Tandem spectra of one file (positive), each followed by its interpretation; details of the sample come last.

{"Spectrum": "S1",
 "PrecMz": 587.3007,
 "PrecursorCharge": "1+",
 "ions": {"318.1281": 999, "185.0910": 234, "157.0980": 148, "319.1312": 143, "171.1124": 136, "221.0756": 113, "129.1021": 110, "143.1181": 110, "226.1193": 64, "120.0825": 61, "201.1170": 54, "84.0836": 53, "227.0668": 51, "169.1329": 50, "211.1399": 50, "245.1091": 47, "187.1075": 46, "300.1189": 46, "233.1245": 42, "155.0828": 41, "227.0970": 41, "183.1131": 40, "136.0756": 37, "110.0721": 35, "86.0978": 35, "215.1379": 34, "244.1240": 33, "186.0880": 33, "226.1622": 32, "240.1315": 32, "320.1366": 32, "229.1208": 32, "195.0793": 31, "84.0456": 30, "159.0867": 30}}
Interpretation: Ion C25H43N6O10+, likely [M+H]+ of C25H42N6O10; structure open. Class: Carboxylic acids and derivatives. Estimated probability 0.94. Eluted at 188 s.
Chance of each structure for C25H42N6O10 [M+H]+: CC(C)CC(NC(=O)CN)C(=O)NC(C(=O)N1CCCC1C(=O)NC(CO)C(=O)NC(CC(=O)O)C(=O)O)C(C)C (in silico), p=11%; none of these, p=89%
Annotated peaks: m/z 129.1021 C6H13N2O+; m/z 143.1181 C7H15N2O+; m/z 157.0980 C7H13N2O2+; m/z 169.1329 C9H17N2O+; m/z 171.1124 C8H15N2O2+; m/z 185.0910 C6H11N5O2+•; m/z 187.1075 C8H15N2O3+; m/z 211.1399 C6H19N4O4+; m/z 226.1193 C10H16N3O3+; m/z 233.1245 C8H17N4O4+; m/z 245.1091 C5H17N4O7+; m/z 300.1189 C12H18N3O6+

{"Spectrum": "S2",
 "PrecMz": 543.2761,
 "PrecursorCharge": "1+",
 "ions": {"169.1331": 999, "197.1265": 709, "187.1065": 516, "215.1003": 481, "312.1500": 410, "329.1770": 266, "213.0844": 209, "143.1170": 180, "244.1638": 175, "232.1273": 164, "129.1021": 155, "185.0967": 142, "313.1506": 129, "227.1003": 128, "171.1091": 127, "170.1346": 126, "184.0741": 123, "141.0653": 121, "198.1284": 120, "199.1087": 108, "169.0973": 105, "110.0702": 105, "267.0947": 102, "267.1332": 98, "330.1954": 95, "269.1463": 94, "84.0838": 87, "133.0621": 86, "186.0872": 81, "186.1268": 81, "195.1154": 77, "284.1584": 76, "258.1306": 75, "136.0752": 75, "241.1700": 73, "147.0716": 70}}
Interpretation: Ion C23H39N6O9+, likely [M+H]+ of C23H38N6O9; structure open. Class: Polypeptides. Estimated probability 0.92. Eluted at 147 s.
Chance of each structure for C23H38N6O9 [M+H]+: CC(C)C(N)C(=O)NC(CC(=O)O)C(=O)N1CCCC1C(=O)NC(C(=O)NC(CC(N)=O)C(=O)O)C(C)C (in silico), p=10%; none of these, p=90%
Annotated peaks: m/z 129.1021 C6H13N2O+; m/z 136.0752 C8H10NO+; m/z 141.0653 C6H9N2O2+; m/z 169.0973 C8H13N2O2+; m/z 169.1331 C9H17N2O+; m/z 185.0967 C13H13O+; m/z 186.0872 C7H12N3O3+; m/z 186.1268 C13H16N+; m/z 197.1265 C8H15N5O+•; m/z 199.1087 C9H15N2O3+; m/z 215.1003 C7H13N5O3+•; m/z 241.1700 C16H21N2+; m/z 258.1306 C7H20N3O7+; m/z 267.0947 C7H15N4O7+; m/z 267.1332 C13H19N2O4+; m/z 269.1463 C8H21N4O6+; m/z 312.1500 C9H22N5O7+; m/z 329.1770 C9H25N6O7+; m/z 330.1954 C22H24N3+

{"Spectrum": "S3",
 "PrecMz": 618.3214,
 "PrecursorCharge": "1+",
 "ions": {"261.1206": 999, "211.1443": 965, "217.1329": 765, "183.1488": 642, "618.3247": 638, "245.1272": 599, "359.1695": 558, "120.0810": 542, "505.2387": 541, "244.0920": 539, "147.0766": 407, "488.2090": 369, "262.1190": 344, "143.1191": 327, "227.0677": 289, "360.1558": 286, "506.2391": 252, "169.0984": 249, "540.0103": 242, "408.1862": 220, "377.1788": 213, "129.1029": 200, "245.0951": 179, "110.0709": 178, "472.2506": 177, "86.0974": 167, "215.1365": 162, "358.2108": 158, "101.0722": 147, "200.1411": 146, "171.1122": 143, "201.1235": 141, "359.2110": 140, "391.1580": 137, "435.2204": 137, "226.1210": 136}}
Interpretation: Ion C29H44N7O8+, likely [M+H]+ of C29H43N7O8; structure open. Class: Polypeptides. Estimated probability 0.96. Eluted at 199 s.
Chance of each structure for C29H43N7O8 [M+H]+: CCC(C)C(N)C(=O)N1CCCC1C(=O)NC(Cc1ccccc1)C(=O)NC(CC(N)=O)C(=O)NC(CCC(N)=O)C(=O)O (in silico), p=11%; none of these, p=89%
Annotated peaks: m/z 86.0974 C5H12N+; m/z 110.0709 C5H8N3+; m/z 120.0810 C8H10N+; m/z 129.1029 C6H13N2O+; m/z 147.0766 C5H11N2O3+; m/z 171.1122 C8H15N2O2+; m/z 183.1488 C10H19N2O+; m/z 201.1235 C9H17N2O3+; m/z 211.1443 C11H19N2O2+; m/z 217.1329 C13H17N2O+; m/z 244.0920 C9H14N3O5+; m/z 262.1190 C13H16N3O3+; m/z 359.2110 C24H27N2O+; m/z 360.1558 C18H22N3O5+; m/z 377.1788 C13H25N6O7+; m/z 391.1580 C13H23N6O8+; m/z 435.2204 C16H31N6O8+ (loss of C13H13N); m/z 472.2506 C19H34N7O7+ (loss of C10H10O); m/z 505.2387 C23H33N6O7+ (loss of C6H11NO); m/z 618.3247 C29H44N7O8+ precursor

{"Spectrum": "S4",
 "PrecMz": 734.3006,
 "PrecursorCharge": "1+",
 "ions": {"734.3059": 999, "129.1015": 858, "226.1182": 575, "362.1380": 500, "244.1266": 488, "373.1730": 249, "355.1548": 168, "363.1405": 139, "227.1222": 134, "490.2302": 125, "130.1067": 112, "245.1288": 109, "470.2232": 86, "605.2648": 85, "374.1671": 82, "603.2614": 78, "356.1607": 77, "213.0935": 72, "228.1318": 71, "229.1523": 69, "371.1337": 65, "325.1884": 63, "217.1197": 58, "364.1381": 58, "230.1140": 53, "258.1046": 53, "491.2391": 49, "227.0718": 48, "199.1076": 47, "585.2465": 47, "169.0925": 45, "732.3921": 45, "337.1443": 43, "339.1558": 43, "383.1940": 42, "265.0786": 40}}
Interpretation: Ion C29H48N7O13S+, likely [M+H]+ of C29H47N7O13S; structure open. Estimated probability 0.91. Eluted at 167 s.
Annotated peaks: m/z 129.1015 C6H13N2O+; m/z 199.1076 C9H15N2O3+; m/z 217.1197 C10H13N6+; m/z 226.1182 C10H16N3O3+; m/z 227.0718 C7H11N6OS+; m/z 244.1266 C5H18N5O6+; m/z 734.3059 C29H48N7O13S+ precursor

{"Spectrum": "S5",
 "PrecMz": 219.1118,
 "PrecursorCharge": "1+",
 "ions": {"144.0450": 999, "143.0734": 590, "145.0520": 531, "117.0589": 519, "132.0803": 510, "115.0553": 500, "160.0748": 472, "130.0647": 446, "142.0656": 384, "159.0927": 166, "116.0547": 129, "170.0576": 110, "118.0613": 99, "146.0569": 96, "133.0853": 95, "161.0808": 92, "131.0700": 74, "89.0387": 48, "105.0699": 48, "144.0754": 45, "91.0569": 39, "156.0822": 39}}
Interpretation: Ion C12H15N2O2+, likely [M+H]+ of C12H14N2O2; structure open. Estimated probability 0.89. Eluted at 195 s.
Annotated peaks: m/z 89.0387 C7H5+ (loss of C5H10N2O2); m/z 105.0699 C8H9+ (loss of C4H6N2O2); m/z 115.0553 C9H7+ (loss of C3H8N2O2); m/z 130.0647 C9H8N+ (loss of C3H7NO2); m/z 132.0803 C9H10N+ (loss of C3H5NO2); m/z 142.0656 C10H8N+ (loss of C2H7NO2); m/z 143.0734 C10H9N+•; m/z 144.0450 C9H6NO+ (loss of C3H9NO); m/z 145.0520 C9H7NO+•; m/z 159.0927 C10H11N2+ (loss of C2H4O2); m/z 160.0748 C10H10NO+ (loss of C2H5NO)

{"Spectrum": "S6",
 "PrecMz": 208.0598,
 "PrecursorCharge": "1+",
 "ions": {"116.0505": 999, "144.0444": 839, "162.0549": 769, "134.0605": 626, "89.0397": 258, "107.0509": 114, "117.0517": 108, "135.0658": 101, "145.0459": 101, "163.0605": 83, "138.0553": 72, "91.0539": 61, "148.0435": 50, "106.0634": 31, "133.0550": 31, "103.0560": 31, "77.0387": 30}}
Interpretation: Ion C10H10NO4+, likely [M+H]+ of C10H9NO4; structure open. Class: Indoles and derivatives. Estimated probability 0.97. Eluted at 169 s.
Chance of each structure for C10H9NO4 [M+H]+: 2-(7-hydroxy-2-oxo-1,3-dihydroindol-3-yl)acetic acid, O=C(O)CC1C(=O)Nc2c(O)cccc21, p=14%; 2-(6-hydroxy-2-oxo-1,3-dihydroindol-3-yl)acetic acid, O=C(O)CC1C(=O)Nc2cc(O)ccc21, p=5%; 2-(5-hydroxy-2-oxo-1,3-dihydroindol-3-yl)acetic acid, O=C(O)CC1C(=O)Nc2ccc(O)cc21 (in silico), p=3%; none of these, p=78%
Annotated peaks: m/z 91.0539 C7H7+ (loss of C3H3NO4); m/z 116.0505 C8H6N+ (loss of C2H4O4); m/z 134.0605 C8H8NO+ (loss of C2H2O3); m/z 138.0553 C7H8NO2+ (loss of C3H2O2); m/z 144.0444 C9H6NO+ (loss of CH2O2 + H2O); m/z 162.0549 C9H8NO2+ (loss of CH2O2)

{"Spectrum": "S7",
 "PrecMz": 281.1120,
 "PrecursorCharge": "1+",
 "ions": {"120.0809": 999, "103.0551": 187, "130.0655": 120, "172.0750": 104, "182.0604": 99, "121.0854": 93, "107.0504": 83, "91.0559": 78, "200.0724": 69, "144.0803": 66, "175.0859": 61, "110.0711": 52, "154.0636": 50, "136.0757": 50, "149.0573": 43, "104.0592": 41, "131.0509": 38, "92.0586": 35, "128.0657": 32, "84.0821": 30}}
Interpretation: Asp-Phe, NC(CC(=O)O)C(=O)NC(Cc1ccccc1)C(=O)O or a close isomer (C13H16N2O5, [M+H]+). Class: Carboxylic acids and derivatives. Estimated probability 0.96. Eluted at 135 s.
Chance of each structure for C13H16N2O5 [M+H]+: Asp-Phe, NC(CC(=O)O)C(=O)NC(Cc1ccccc1)C(=O)O, p=96%; none of these, p=4%
Annotated peaks: m/z 103.0551 C8H7+ (loss of C5H10N2O5); m/z 120.0809 C8H10N+ (loss of C5H7NO5); m/z 130.0655 C9H8N+ (loss of C4H9NO5); m/z 136.0757 C8H10NO+ (loss of C5H7NO4); m/z 144.0803 C10H10N+ (loss of C3H7NO5); m/z 172.0750 C11H10NO+ (loss of C2H7NO4); m/z 175.0859 C10H11N2O+ (loss of C3H6O4); m/z 182.0604 C12H8NO+ (loss of CH9NO4)

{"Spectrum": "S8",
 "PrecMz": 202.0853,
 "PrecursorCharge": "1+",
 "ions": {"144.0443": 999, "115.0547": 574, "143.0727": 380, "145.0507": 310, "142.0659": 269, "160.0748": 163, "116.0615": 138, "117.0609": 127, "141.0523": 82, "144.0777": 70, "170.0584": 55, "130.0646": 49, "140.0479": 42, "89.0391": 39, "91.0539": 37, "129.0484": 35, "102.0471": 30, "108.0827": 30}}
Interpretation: Level 3: related to the [M+H]+ ion of Methyl indole-3-carboxylate, COC(=O)c1c[nH]c2ccccc12, with +C2H2 (+26.0157 Da). Likely C12H11NO2, observed as [M+H]+. The scaffold is a hypothesis. Eluted at 194 s.
Annotated peaks: m/z 89.0391 C7H5+ (loss of C5H7NO2); m/z 91.0539 C7H7+ (loss of C5H5NO2); m/z 115.0547 C9H7+ (loss of C3H5NO2); m/z 116.0615 C9H8+•; m/z 130.0646 C9H8N+ (loss of C3H4O2); m/z 142.0659 C10H8N+ (loss of C2H4O2); m/z 143.0727 C10H9N+•; m/z 144.0443 C9H6NO+ (loss of C3H6O)

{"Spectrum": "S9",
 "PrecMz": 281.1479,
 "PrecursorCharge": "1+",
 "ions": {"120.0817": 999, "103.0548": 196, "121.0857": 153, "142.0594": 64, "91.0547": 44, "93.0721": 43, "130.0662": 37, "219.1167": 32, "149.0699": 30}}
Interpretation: Ion C14H21N2O4+, likely [M+H]+ of C14H20N2O4; structure open. Class: Carboxylic acids and derivatives. Estimated probability 0.94. Eluted at 194 s.
Annotated peaks: m/z 91.0547 C7H7+ (loss of C7H14N2O4); m/z 103.0548 C8H7+ (loss of C6H14N2O4); m/z 120.0817 C8H10N+ (loss of C6H11NO4)

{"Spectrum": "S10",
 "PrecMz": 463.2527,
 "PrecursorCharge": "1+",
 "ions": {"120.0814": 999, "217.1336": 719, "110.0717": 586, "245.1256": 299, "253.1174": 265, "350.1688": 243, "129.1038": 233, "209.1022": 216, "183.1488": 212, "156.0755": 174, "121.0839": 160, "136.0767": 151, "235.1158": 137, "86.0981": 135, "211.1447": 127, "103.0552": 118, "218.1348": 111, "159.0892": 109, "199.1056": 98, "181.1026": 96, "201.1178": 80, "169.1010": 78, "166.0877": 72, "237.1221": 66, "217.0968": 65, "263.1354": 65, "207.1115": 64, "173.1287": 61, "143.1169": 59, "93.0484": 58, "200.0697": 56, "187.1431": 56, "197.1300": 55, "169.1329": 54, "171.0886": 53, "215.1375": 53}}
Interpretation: Ion C23H35N4O6+, likely [M+H]+ of C23H34N4O6; structure open. Class: Polypeptides. Estimated probability 0.95. Eluted at 208 s.
Chance of each structure for C23H34N4O6 [M+H]+: CC(C)CC(N)C(=O)N1CCCC1C(=O)NC(Cc1ccccc1)C(=O)NC(CO)C(=O)O (in silico), p=11%; CCC(C)C(N)C(=O)N1CCCC1C(=O)NC(Cc1ccccc1)C(=O)NC(CO)C(=O)O (in silico), p=7%; CCC(C)C(NC(=O)C1CCCN1C(=O)C(N)Cc1ccccc1)C(=O)NC(CO)C(=O)O, p=3%; none of these, p=79%
Annotated peaks: m/z 103.0552 C8H7+; m/z 110.0717 C5H8N3+; m/z 120.0814 C8H10N+; m/z 136.0767 C8H10NO+; m/z 169.1010 C13H13+; m/z 169.1329 C9H17N2O+; m/z 171.0886 C6H11N4O2+; m/z 173.1287 C8H17N2O2+; m/z 183.1488 C10H19N2O+; m/z 187.1431 C9H19N2O2+; m/z 211.1447 C11H19N2O2+; m/z 217.0968 C12H13N2O2+; m/z 217.1336 C13H17N2O+; m/z 237.1221 C12H17N2O3+; m/z 253.1174 C12H17N2O4+; m/z 263.1354 C9H19N4O5+

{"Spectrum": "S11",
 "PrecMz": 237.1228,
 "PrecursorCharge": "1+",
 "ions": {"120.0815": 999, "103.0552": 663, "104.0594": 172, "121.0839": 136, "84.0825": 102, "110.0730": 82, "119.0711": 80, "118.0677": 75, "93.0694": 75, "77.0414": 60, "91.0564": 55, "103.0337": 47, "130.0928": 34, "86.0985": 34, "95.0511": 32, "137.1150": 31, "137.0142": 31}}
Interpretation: Ion C12H17N2O3+, likely [M+H]+ of C12H16N2O3; structure open. Class: Carboxylic acids and derivatives. Estimated probability 0.93. Eluted at 161 s.
Annotated peaks: m/z 93.0694 C7H9+ (loss of C5H8N2O3); m/z 103.0552 C8H7+ (loss of C4H10N2O3); m/z 119.0711 C5H11O3+ (loss of C7H6N2); m/z 120.0815 C8H10N+ (loss of C4H7NO3)

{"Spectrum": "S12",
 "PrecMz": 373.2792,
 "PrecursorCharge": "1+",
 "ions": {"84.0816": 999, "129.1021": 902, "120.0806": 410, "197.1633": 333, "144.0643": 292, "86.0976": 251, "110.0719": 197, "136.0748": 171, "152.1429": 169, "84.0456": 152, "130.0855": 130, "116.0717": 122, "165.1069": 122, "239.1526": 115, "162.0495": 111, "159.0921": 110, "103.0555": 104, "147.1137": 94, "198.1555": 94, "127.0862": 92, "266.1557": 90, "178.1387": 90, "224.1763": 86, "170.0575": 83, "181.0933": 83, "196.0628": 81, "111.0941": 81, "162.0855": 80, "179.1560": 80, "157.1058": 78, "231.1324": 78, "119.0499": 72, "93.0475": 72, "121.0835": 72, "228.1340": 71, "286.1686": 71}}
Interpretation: Composition C18H37N4O4+; not identified further. Estimated probability 0.95. Eluted at 170 s.
Chance of each structure for C18H36N4O4 [M+H]+: Lys-Ile-Ile, CCC(C)C(NC(=O)C(NC(=O)C(N)CCCCN)C(C)CC)C(=O)O, p=16%; Lys-Leu-Leu, CC(C)CC(NC(=O)C(CC(C)C)NC(=O)C(N)CCCCN)C(=O)O, p=12%; Ile-Lys-Ile, CCC(C)C(N)C(=O)NC(CCCCN)C(=O)NC(C(=O)O)C(C)CC, p=12%; Lys-Ile-Leu, CCC(C)C(NC(=O)C(N)CCCCN)C(=O)NC(CC(C)C)C(=O)O, p=8%; Leu-Lys-Ile, CCC(C)C(NC(=O)C(CCCCN)NC(=O)C(N)CC(C)C)C(=O)O, p=3%; none of these, p=49%
Annotated peaks: m/z 84.0816 C5H10N+; m/z 110.0719 C5H8N3+; m/z 116.0717 C5H10NO2+; m/z 119.0499 C8H7O+; m/z 120.0806 C8H10N+; m/z 127.0862 C6H11N2O+; m/z 129.1021 C6H13N2O+; m/z 130.0855 C6H12NO2+; m/z 136.0748 C6H8N4+•; m/z 147.1137 C6H15N2O2+; m/z 152.1429 C10H18N+; m/z 159.0921 C10H11N2+; m/z 181.0933 C4H13N4O4+ (loss of C14H24); m/z 224.1763 C12H22N3O+ (loss of C6H15NO3); m/z 228.1340 C10H18N3O3+ (loss of C8H19NO); m/z 239.1526 C13H21NO3+•

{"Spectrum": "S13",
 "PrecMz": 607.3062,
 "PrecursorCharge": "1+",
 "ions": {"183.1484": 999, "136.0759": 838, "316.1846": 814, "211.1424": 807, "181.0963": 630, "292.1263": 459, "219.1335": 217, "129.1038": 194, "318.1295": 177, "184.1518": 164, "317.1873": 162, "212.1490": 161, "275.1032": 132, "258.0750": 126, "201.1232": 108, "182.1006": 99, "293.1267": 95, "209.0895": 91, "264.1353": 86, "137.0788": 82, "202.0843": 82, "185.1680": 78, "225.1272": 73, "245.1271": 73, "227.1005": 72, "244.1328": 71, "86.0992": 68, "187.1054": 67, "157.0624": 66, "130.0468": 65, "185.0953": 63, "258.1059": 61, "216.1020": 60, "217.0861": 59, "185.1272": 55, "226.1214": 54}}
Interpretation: Ion C28H43N6O9+, likely [M+H]+ of C28H42N6O9; structure open. Class: Polypeptides. Estimated probability 0.97. Eluted at 177 s.
Chance of each structure for C28H42N6O9 [M+H]+: CC(C)CC(NC(=O)C1CCCN1C(=O)C(CCC(N)=O)NC(=O)C(N)Cc1ccc(O)cc1)C(=O)NC(CO)C(=O)O (in silico), p=8%; CCC(C)C(NC(=O)C1CCCN1C(=O)C(CCC(N)=O)NC(=O)C(N)Cc1ccc(O)cc1)C(=O)NC(CO)C(=O)O (in silico), p=5%; none of these, p=87%
Annotated peaks: m/z 136.0759 C8H10NO+; m/z 183.1484 C10H19N2O+; m/z 185.0953 C13H13O+; m/z 201.1232 C9H17N2O3+; m/z 211.1424 C9H17N5O+•; m/z 216.1020 C13H14NO2+; m/z 217.0861 C13H13O3+; m/z 219.1335 C9H19N2O4+; m/z 225.1272 C16H17O+; m/z 244.1328 C15H18NO2+; m/z 264.1353 C13H18N3O3+; m/z 292.1263 C9H18N5O6+; m/z 316.1846 C9H26N5O7+

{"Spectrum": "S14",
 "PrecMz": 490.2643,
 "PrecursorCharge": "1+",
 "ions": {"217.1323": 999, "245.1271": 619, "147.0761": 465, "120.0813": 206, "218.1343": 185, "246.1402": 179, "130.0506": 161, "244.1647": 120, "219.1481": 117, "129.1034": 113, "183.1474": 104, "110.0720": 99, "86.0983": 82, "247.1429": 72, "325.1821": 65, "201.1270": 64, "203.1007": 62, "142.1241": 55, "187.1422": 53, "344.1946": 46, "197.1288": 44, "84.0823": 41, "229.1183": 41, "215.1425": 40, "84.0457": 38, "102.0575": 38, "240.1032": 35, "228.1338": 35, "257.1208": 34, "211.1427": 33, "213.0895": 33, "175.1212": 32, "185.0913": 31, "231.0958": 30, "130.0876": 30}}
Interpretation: Ion C24H36N5O6+, likely [M+H]+ of C24H35N5O6; structure open. Class: Polypeptides. Estimated probability 0.97. Eluted at 180 s.
Chance of each structure for C24H35N5O6 [M+H]+: CC(C)C(NC(=O)C(Cc1ccccc1)NC(=O)C1CCCN1)C(=O)NC(CCC(N)=O)C(=O)O (in silico), p=21%; none of these, p=79%
Annotated peaks: m/z 110.0720 C5H8N3+; m/z 120.0813 C8H10N+; m/z 130.0506 C5H8NO3+; m/z 147.0761 C5H11N2O3+; m/z 197.1288 C10H17N2O2+; m/z 201.1270 C14H17O+; m/z 215.1425 C15H19O+; m/z 229.1183 C10H17N2O4+; m/z 244.1647 C11H22N3O3+; m/z 246.1402 C19H18+•

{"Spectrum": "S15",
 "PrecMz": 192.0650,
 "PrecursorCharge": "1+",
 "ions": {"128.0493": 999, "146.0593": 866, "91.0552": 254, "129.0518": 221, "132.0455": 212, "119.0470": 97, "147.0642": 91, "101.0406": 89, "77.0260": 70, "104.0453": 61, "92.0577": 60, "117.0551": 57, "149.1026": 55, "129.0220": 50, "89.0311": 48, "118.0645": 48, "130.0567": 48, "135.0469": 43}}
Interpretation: Composition C10H10NO3+; not identified further. Another ion of the same compound would help confirm this. Estimated probability 0.98. Eluted at 192 s.
Annotated peaks: m/z 91.0552 C7H7+ (loss of C3H3NO3); m/z 118.0645 C8H8N+ (loss of C2H2O3); m/z 128.0493 C9H6N+ (loss of CH2O2 + H2O); m/z 146.0593 C9H8NO+ (loss of CH2O2)

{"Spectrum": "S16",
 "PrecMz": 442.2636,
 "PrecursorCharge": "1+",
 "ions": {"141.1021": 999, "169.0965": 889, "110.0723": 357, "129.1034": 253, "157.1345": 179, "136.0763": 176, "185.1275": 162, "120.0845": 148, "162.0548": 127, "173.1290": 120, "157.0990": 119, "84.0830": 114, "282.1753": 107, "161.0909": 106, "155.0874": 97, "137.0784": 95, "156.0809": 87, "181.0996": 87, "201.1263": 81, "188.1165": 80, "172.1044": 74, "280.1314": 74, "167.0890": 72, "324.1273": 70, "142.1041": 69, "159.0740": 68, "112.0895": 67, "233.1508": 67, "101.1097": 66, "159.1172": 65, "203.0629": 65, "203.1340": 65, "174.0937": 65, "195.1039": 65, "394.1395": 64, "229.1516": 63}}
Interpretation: Composition C20H36N5O6+; not identified further. Another ion of the same compound would help confirm this. Estimated probability 0.95. Eluted at 169 s.
Annotated peaks: m/z 136.0763 C8H10NO+; m/z 141.1021 C7H13N2O+; m/z 156.0809 C11H10N+; m/z 157.1345 C8H17N2O+; m/z 159.1172 C12H15+; m/z 162.0548 C9H8NO2+; m/z 169.0965 C8H13N2O2+; m/z 173.1290 C8H17N2O2+; m/z 233.1508 C10H21N2O4+

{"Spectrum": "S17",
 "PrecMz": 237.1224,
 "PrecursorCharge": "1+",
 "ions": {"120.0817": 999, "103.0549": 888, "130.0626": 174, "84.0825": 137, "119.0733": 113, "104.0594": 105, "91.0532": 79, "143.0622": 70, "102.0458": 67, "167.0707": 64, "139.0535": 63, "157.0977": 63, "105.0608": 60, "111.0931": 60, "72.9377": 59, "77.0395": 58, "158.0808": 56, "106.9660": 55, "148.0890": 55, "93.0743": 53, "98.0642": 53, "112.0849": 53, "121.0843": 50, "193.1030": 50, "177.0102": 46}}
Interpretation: Ion C12H17N2O3+, likely [M+H]+ of C12H16N2O3; structure open. Class: Carboxylic acids and derivatives. Estimated probability 0.91. Eluted at 79 s.
Annotated peaks: m/z 77.0395 C6H5+ (loss of C6H12N2O3); m/z 103.0549 C8H7+ (loss of C4H10N2O3); m/z 119.0733 C8H9N+•; m/z 120.0817 C8H10N+ (loss of C4H7NO3); m/z 139.0535 C11H7+ (loss of CH10N2O3); m/z 157.0977 C7H13N2O2+ (loss of C5H4O); m/z 158.0808 C7H12NO3+ (loss of C5H5N); m/z 167.0707 C9H11O3+ (loss of C3H6N2)

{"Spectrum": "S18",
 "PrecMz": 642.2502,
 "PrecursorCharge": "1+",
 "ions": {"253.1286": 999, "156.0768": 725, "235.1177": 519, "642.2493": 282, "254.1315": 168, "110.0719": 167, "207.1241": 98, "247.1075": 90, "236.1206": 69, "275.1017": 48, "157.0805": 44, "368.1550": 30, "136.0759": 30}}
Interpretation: Ion C29H36N7O10+, likely [M+H]+ of C29H35N7O10; structure open. Class: Polypeptides. Estimated probability 0.99. Eluted at 164 s.
Chance of each structure for C29H35N7O10 [M+H]+: O=C(O)CC(NC(=O)C(Cc1ccc(O)cc1)NC(=O)C1CCC(=O)N1)C(=O)N1CCCC1C(=O)NC(Cc1cnc[nH]1)C(=O)O (in silico), p=22%; none of these, p=78%
Annotated peaks: m/z 110.0719 C5H8N3+; m/z 156.0768 C6H10N3O2+; m/z 207.1241 C10H15N4O+; m/z 247.1075 C13H15N2O3+; m/z 642.2493 C29H36N7O10+ precursor

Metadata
Sample origin: Mus musculus
Instrument: maXis 4G
Sample: treatment: glycocholic acid gavage; material: stomach; extract: methanol-water (7:3)
Dataset: Bile acids gavage experiment
